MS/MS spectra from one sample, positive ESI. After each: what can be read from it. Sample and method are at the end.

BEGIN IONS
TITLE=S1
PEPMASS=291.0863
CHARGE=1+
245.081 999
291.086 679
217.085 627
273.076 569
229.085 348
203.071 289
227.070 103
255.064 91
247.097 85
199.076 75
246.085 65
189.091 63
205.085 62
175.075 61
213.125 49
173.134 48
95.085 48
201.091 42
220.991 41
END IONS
Ion C15H15O6+, likely [M+H]+ of C15H14O6; structure open. Confidence 0.94. It comes off at 0.2 min.
Peak formulas, by exact mass: 95.085: C7H11+; 175.075: C11H11O2+; 189.091: C12H13O2+; 199.076: C13H11O2+; 201.091: C13H13O2+; 203.071: C12H11O3+; 205.085: C12H13O3+; 217.085: C13H13O3+; 227.070: C14H11O3+; 229.085: C14H13O3+; 245.081: C14H13O4+; 247.097: C14H15O4+; 255.064: C15H11O4+; 273.076: C15H13O5+; 291.086: C15H15O6+ precursor
Chance of each structure for C15H14O6 [M+H]+: 0.15 Dehydroaltenuene A, COc1cc(O)c2c(c1)C1=CC(=O)C(O)CC1(C)OC2=O; 0.12 CC1=C2C(=CC3(C)OC3CCC34OC3C2OC4=O)OC1=O; 0.73 not listed

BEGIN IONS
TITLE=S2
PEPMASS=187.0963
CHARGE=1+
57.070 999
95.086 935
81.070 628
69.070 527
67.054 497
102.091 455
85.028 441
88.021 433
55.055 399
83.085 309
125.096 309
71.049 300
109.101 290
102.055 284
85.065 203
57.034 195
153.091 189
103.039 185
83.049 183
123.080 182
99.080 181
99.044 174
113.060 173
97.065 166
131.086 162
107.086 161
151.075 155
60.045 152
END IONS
Ion C9H15O4+, likely [M+H]+ of C9H14O4; structure open. Confidence 0.94. It comes off at 0.2 min.
Peak formulas, by exact mass: 55.055: C4H7+; 57.034: C3H5O+; 57.070: C4H9+; 67.054: C5H7+; 69.070: C5H9+; 71.049: C4H7O+; 81.070: C6H9+; 83.049: C5H7O+; 83.085: C6H11+; 85.028: C4H5O2+; 85.065: C5H9O+; 95.086: C7H11+; 97.065: C6H9O+; 99.044: C5H7O2+; 99.080: C6H11O+; 103.039: C4H7O3+; 107.086: C8H11+; 109.101: C8H13+; 113.060: C6H9O2+; 123.080: C8H11O+; 125.096: C8H13O+; 151.075: C9H11O2+

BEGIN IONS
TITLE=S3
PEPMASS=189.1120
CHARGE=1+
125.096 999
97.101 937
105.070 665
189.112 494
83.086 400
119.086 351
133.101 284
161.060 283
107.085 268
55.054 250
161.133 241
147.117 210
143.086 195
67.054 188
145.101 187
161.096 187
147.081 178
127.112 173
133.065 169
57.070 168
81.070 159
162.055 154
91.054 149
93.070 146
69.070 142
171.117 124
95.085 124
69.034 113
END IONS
Ion formula C9H17O4+; adduct and structure open. Confidence 1.00. It comes off at 0.2 min.
Peak formulas, by exact mass: 55.054: C4H7+; 57.070: C4H9+; 67.054: C5H7+; 69.034: C4H5O+; 69.070: C5H9+; 81.070: C6H9+; 83.086: C6H11+; 91.054: C7H7+; 93.070: C7H9+; 95.085: C7H11+; 97.101: C7H13+; 105.070: C8H9+; 107.085: C8H11+; 125.096: C8H13O+; 127.112: C8H15O+; 189.112: C9H17O4+ precursor

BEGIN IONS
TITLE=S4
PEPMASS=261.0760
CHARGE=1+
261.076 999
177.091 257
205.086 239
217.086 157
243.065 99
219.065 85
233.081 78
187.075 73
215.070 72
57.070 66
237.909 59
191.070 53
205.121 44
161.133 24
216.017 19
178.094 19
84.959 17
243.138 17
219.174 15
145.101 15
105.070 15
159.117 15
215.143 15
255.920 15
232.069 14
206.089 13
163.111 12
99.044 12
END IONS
Ion C14H13O5+, likely [M+H]+ of C14H12O5; structure open. Confidence 0.71. It comes off at 0.2 min.
Peak formulas, by exact mass: 99.044: C5H7O2+; 105.070: C8H9+; 145.101: C11H13+; 177.091: C11H13O2+; 187.075: C12H11O2+; 191.070: C11H11O3+; 205.086: C12H13O3+; 215.070: C13H11O3+; 217.086: C13H13O3+; 219.065: C12H11O4+; 233.081: C13H13O4+; 243.065: C14H11O4+; 261.076: C14H13O5+ precursor
Chance of each structure for C14H12O5 [M+H]+: 0.05 COc1cc(O)c2c(=O)oc3c(c2c1)C(=O)CC3C; 0.05 1-deoxyrubralactone, COc1cc(O)c2c(=O)oc3c(c2c1)C(C)CC3=O; 0.04 6-hydroxy-2,3,8-trimethyl-4-oxochromene-5,7-dicarbaldehyde, Cc1oc2c(C)c(C=O)c(O)c(C=O)c2c(=O)c1C; 0.86 not listed

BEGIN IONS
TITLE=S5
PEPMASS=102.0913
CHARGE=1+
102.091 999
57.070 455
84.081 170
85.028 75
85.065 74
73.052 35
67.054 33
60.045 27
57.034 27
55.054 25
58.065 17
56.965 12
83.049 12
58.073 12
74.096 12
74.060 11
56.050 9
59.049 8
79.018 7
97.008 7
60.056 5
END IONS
Ion formula C5H12NO+; adduct and structure open. Confidence 1.00. It comes off at 0.3 min.
Peak formulas, by exact mass: 55.054: C4H7+; 57.034: C3H5O+; 57.070: C4H9+; 60.045: C2H6NO+; 67.054: C5H7+; 84.081: C5H10N+; 85.065: C5H9O+; 102.091: C5H12NO+ precursor

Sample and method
Instrument: Q Exactive
Sample: method: C18 reverse phase, positive ESI, Q Exactive; run type: blank
Project: Chemical and Genetic Fungal Diversity
